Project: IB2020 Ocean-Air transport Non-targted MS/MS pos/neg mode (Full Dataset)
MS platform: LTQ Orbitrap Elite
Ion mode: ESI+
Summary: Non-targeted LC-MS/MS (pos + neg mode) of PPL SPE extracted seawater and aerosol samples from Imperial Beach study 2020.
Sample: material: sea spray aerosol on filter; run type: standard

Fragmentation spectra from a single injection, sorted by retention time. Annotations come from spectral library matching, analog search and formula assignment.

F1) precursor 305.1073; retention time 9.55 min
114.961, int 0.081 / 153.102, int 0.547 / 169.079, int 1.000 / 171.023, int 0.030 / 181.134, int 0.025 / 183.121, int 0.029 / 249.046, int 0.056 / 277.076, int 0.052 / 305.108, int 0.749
[M+H]+ of C12H21N2O3PS: diazinon, CCOP(=S)(OCC)Oc1cc(C)nc(C(C)C)n1.
Candidates for C12H21N2O3PS [M+H]+, with the chance of each: diazinon, CCOP(=S)(OCC)Oc1cc(C)nc(C(C)C)n1: 93%; none of these: 7%
Peak assignments: 114.961 H4O3PS+; 169.079 C8H13N2S+; 249.046 C8H14N2O3PS+ (loss of C4H8); 277.076 C10H18N2O3PS+ (loss of C2H4); 305.108 precursor

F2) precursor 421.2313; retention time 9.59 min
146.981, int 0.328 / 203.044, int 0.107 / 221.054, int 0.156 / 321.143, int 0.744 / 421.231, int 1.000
Likely formula C18H39O7P ([M+Na]+, ion C18H39NaO7P+).
Candidates for C18H39O7P [M+Na]+, with the chance of each: Tri(butoxyethyl)phosphate, CCCCOCCOP(=O)(OCCOCCCC)OCCOCCCC: 17%; none of these: 83%
Peak assignments: 146.981 C2H5NaO4P+; 203.044 C6H13NaO4P+; 221.054 C6H15NaO5P+; 321.143 C12H27NaO6P+; 421.231 precursor

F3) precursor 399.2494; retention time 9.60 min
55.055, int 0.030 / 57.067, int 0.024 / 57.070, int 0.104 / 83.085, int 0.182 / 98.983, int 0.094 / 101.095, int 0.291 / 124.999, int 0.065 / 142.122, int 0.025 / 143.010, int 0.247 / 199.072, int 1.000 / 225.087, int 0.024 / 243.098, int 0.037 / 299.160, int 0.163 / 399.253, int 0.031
[M+H]+ of Tri(butoxyethyl)phosphate (C18H39O7P); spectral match. C(COP(=O)(OCCOCCCC)OCCOCCCC)OCCCC Regioisomers cannot be ruled out by MS2.
Peak assignments: 57.070 C4H9+; 83.085 C6H11+; 98.983 H4O4P+; 101.095 C6H13O+; 124.999 C2H6O4P+; 143.010 C2H8O5P+; 199.072 C6H16O5P+; 225.087 C8H18O5P+; 243.098 C8H20O6P+; 299.160 C12H28O6P+; 399.253 precursor

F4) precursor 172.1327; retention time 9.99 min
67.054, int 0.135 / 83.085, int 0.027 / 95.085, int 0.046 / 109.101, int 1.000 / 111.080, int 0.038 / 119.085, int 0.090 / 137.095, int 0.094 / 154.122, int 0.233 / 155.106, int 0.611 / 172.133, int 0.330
Ion formula C9H18NO2+; adduct and structure open.
Peak assignments: 67.054 C5H7+; 95.085 C7H11+ (loss of C2H7NO2); 109.101 C8H13+ (loss of CH5NO2); 119.085 C9H11+ (loss of 2 H2O + NH3); 137.095 C9H13O+ (loss of H2O + NH3); 154.122 C9H16NO+ (loss of H2O); 155.106 C9H15O2+ (loss of NH3); 172.133 precursor

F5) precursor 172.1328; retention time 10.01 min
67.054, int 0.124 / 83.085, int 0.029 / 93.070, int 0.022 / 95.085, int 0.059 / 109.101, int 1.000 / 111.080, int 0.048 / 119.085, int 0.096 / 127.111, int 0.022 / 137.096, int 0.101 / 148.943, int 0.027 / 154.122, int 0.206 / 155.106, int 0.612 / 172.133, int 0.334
Ion formula C9H18NO2+; adduct and structure open. Class: Lactones.
Peak assignments: 67.054 C5H7+; 95.085 C7H11+ (loss of C2H7NO2); 109.101 C8H13+ (loss of CH5NO2); 111.080 C7H11O+ (loss of C2H7NO); 119.085 C9H11+ (loss of 2 H2O + NH3); 137.096 C9H13O+ (loss of H2O + NH3); 154.122 C9H16NO+ (loss of H2O); 155.106 C9H15O2+ (loss of NH3); 172.133 precursor

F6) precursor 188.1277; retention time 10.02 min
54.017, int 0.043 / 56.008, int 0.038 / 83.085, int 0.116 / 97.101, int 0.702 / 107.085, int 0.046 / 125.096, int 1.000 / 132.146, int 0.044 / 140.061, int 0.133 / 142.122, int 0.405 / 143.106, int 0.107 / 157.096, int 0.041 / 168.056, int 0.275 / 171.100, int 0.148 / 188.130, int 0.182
Ion formula C9H18NO3+; adduct and structure open.
Peak assignments: 83.085 C6H11+; 97.101 C7H13+ (loss of C2H5NO3); 107.085 C8H11+ (loss of CH7NO3); 125.096 C8H13O+ (loss of CH5NO2); 143.106 C8H15O2+ (loss of CH3NO); 171.100 C9H15O3+ (loss of NH3)

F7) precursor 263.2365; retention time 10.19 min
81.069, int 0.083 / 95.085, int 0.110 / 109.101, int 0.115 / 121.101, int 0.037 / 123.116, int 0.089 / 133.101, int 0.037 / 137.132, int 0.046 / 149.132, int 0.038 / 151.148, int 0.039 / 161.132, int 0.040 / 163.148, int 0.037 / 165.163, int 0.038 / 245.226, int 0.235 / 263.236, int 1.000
Ion formula C18H31O+; adduct and structure open. Class: Fatty Acyls.
Peak assignments: 81.069 C6H9+; 95.085 C7H11+; 109.101 C8H13+; 121.101 C9H13+; 123.116 C9H15+; 133.101 C10H13+; 137.132 C10H17+; 149.132 C11H17+; 151.148 C11H19+; 161.132 C12H17+; 163.148 C12H19+; 165.163 C12H21+ (loss of C6H10O); 245.226 C18H29+ (loss of H2O); 263.236 precursor

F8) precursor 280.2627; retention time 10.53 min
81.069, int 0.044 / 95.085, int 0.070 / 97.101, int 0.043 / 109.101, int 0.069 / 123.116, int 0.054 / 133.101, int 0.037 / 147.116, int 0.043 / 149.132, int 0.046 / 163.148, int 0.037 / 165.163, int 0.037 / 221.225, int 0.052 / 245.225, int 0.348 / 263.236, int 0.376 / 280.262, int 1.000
Ion formula C18H34NO+; adduct and structure open.
Peak assignments: 81.069 C6H9+; 95.085 C7H11+; 97.101 C7H13+; 109.101 C8H13+; 123.116 C9H15+; 133.101 C10H13+; 147.116 C11H15+; 149.132 C11H17+; 163.148 C12H19+; 165.163 C12H21+; 221.225 C16H29+ (loss of C2H5NO); 245.225 C18H29+ (loss of H2O + NH3); 263.236 C18H31O+ (loss of NH3); 280.262 precursor
